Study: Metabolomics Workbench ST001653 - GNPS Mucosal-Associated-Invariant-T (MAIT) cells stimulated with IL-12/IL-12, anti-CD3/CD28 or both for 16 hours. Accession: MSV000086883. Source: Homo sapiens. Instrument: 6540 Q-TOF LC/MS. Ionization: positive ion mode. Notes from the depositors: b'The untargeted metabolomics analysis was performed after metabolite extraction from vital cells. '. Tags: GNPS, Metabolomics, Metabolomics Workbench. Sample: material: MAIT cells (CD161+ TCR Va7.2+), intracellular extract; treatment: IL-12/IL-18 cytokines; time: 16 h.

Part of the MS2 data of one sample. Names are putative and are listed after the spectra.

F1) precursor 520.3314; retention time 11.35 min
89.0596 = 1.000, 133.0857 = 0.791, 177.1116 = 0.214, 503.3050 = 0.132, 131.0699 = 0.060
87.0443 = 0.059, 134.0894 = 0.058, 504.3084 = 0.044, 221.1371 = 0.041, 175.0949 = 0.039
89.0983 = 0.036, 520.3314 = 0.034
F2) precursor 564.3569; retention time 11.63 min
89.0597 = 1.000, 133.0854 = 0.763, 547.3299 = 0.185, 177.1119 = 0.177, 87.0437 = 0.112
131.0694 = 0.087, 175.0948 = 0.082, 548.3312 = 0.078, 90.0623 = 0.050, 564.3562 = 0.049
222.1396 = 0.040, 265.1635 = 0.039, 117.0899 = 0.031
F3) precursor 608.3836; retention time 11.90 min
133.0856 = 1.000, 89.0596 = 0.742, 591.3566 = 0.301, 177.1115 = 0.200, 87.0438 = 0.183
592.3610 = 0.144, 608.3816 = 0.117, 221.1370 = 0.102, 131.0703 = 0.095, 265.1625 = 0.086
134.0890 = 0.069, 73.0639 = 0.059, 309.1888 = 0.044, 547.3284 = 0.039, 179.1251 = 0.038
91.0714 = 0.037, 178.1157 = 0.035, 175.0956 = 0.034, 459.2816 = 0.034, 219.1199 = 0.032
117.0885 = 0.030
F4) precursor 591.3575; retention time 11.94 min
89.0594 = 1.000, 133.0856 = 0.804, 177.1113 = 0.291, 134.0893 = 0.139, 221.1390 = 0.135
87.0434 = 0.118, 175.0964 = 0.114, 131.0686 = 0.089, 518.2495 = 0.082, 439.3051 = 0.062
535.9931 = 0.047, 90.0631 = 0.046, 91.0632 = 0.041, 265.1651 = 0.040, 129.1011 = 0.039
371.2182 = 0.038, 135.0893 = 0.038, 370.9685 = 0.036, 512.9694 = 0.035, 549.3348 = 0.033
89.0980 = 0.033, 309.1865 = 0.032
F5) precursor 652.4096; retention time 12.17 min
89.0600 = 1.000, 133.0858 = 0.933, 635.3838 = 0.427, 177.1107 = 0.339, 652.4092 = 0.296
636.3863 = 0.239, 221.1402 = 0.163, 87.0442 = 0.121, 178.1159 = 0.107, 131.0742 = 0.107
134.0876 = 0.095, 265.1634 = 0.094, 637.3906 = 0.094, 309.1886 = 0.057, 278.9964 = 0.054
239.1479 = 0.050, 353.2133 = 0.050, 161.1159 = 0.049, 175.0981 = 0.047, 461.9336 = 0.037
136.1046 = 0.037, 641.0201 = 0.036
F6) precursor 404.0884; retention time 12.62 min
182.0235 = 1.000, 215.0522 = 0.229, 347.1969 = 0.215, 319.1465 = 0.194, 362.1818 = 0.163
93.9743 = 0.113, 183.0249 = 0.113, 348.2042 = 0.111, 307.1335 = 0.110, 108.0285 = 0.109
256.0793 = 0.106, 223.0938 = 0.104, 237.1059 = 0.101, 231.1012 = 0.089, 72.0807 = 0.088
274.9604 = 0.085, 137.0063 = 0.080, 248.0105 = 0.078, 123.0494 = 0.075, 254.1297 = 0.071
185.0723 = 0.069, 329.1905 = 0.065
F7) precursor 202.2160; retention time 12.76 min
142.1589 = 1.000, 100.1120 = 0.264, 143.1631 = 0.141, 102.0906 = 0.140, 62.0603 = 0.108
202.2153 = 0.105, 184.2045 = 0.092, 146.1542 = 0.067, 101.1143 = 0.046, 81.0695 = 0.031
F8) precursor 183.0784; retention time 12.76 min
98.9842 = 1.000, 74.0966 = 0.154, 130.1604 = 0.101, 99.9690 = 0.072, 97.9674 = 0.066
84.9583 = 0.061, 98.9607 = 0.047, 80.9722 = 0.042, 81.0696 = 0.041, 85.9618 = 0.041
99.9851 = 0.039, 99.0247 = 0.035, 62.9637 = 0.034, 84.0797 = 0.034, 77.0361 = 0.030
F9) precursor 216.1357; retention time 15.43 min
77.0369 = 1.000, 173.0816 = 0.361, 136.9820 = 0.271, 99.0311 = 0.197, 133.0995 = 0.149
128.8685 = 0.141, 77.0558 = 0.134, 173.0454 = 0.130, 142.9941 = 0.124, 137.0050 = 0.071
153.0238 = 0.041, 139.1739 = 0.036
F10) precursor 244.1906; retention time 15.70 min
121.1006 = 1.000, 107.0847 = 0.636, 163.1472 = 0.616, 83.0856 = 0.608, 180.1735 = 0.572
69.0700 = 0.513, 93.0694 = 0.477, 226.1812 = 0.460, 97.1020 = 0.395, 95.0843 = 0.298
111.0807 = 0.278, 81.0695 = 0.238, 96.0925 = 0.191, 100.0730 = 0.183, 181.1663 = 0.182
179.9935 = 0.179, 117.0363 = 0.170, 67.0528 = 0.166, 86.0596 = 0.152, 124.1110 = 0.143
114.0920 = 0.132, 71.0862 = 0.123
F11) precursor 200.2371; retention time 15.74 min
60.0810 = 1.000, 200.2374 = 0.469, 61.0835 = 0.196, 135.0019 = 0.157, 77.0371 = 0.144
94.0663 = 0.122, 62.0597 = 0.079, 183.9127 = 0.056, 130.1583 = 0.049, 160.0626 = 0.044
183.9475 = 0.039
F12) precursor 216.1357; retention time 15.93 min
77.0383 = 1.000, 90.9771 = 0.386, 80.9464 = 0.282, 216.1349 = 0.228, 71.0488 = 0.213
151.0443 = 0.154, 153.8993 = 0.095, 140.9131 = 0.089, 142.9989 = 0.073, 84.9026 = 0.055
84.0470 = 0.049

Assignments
F1 (520.3314): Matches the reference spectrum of undecaethylene glycol. Formula C22H46O12, ion [M+NH4]+, structure OCCOCCOCCOCCOCCOCCOCCOCCOCCOCCOCCO.
Peaks: 520.3314: C22H50NO12+ (precursor); 503.3050: C22H47O12+; 221.1371: C10H21O5+ (piece *CCOCCOCCOCCOCCO); 177.1116: C8H17O4+ (piece *CCOCCOCCOCCO); 133.0857: C6H13O3+ (piece *CCOCCOCCO); 131.0699: C6H11O3+; 89.0596: C4H9O2+ (piece *CCOCCO); 87.0443: C4H7O2+
F2 (564.3569): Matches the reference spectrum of dodecaethylene glycol. Formula C24H50O13, ion [M+NH4]+, structure OCCOCCOCCOCCOCCOCCOCCOCCOCCOCCOCCOCCO.
Peaks: 564.3562: C24H54NO13+ (precursor); 547.3299: C24H51O13+; 265.1635: C12H25O6+ (piece *CCOCCOCCOCCOCCOCCO); 177.1119: C8H17O4+ (piece *CCOCCOCCOCCO); 133.0854: C6H13O3+ (piece *CCOCCOCCO); 131.0694: C6H11O3+; 117.0899: C6H13O2+; 89.0597: C4H9O2+ (piece *CCOCCO); 87.0437: C4H7O2+
F3 (608.3836): C26H54O14, [M+NH4]+: HO-PEG13-OH or an isomer (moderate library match). OCCOCCOCCOCCOCCOCCOCCOCCOCCOCCOCCOCCOCCO.
Peaks: 608.3816: C26H58NO14+ (precursor); 221.1370: C10H21O5+; 177.1115: C8H17O4+; 133.0856: C6H13O3+; 89.0596: C4H9O2+; 87.0438: C4H7O2+; 73.0639: C4H9O+
F4 (591.3575): Tentative: HO-PEG13-OH (C26H54O14, [M+H]+), OCCOCCOCCOCCOCCOCCOCCOCCOCCOCCOCCOCCOCCO, or a close isomer. May be an in-source fragment of F3.
Peaks: 265.1651: C12H25O6+; 221.1390: C10H21O5+; 177.1113: C8H17O4+; 175.0964: C8H15O4+; 133.0856: C6H13O3+; 89.0594: C4H9O2+; 87.0434: C4H7O2+
F5 (652.4096): C28H58O15, [M+NH4]+: HO-PEG14-OH or an isomer (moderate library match). OCCOCCOCCOCCOCCOCCOCCOCCOCCOCCOCCOCCOCCOCCO.
Peaks: 652.4092: C28H62NO15+ (precursor); 221.1402: C13H19NO2+•; 133.0858: C6H13O3+; 89.0600: C4H9O2+; 87.0442: C4H7O2+
F6 (404.0884): Formula C16H16F3N3O4S ([M+H]+), rings plus double bonds: 9. No structure assigned.
Peaks: 237.1059: C12H17N2OS+; 93.9743: C4NS+; 72.0807: C4H10N+
F7 (202.2160): Ion C12H28NO+, likely [M+H]+ of C12H27NO; structure open.
Peaks: 202.2153: C12H28NO+ (precursor); 146.1542: C8H20NO+; 142.1589: C9H20N+; 102.0906: C5H12NO+; 100.1120: C6H14N+; 62.0603: C2H8NO+
Structure candidates for C12H27NO [M+H]+, most likely first: 4-(dibutylamino)butan-2-ol, CCCCN(CCCC)CCC(C)O (in silico): 11%; none of these: 89%
F8 (183.0784): Ion C6H16O4P+, likely [M+H]+ of C6H15O4P; structure open. (p = 1.00).
Peaks: 98.9842: H4O4P+; 81.0696: C6H9+
Structure candidates for C6H15O4P [M+H]+, most likely first: Triethyl phosphate, CCOP(=O)(OCC)OCC: 42%; Diisopropylphosphate, CC(C)OP(=O)(O)OC(C)C: 4%; none of these: 54%
F9 (216.1357): The ion is C12H19NNaO+. This ion alone may not settle the call.
Peaks: 173.0816: C9H12NNaO+•
F10 (244.1906): Ion C13H26NO3+, likely [M+H]+ of C13H25NO3; structure open. (p = 0.94).
Peaks: 180.1735: C12H22N+; 163.1472: C12H19+; 124.1110: C8H14N+; 121.1006: C9H13+; 114.0920: C6H12NO+; 111.0807: C7H11O+; 107.0847: C8H11+; 97.1020: C7H13+; 93.0694: C7H9+; 86.0596: C4H8NO+; 83.0856: C6H11+; 81.0695: C6H9+; 71.0862: C5H11+; 69.0700: C5H9+
Structure candidates for C13H25NO3 [M+H]+, most likely first: 13-amino-13-oxotridecanoic acid, NC(=O)CCCCCCCCCCCC(=O)O (in silico): 14%; none of these: 86%
F11 (200.2371): The ion is C13H30N+. (p = 0.97).
Peaks: 200.2374: C13H30N+ (precursor); 130.1583: C8H20N+; 60.0810: C3H10N+
F12 (216.1357): The ion is C12H19NNaO+. This ion alone may not settle the call. (p = 0.98).
Peaks: 216.1349: C12H19NNaO+ (precursor); 77.0383: C6H5+; 71.0488: C4H7O+
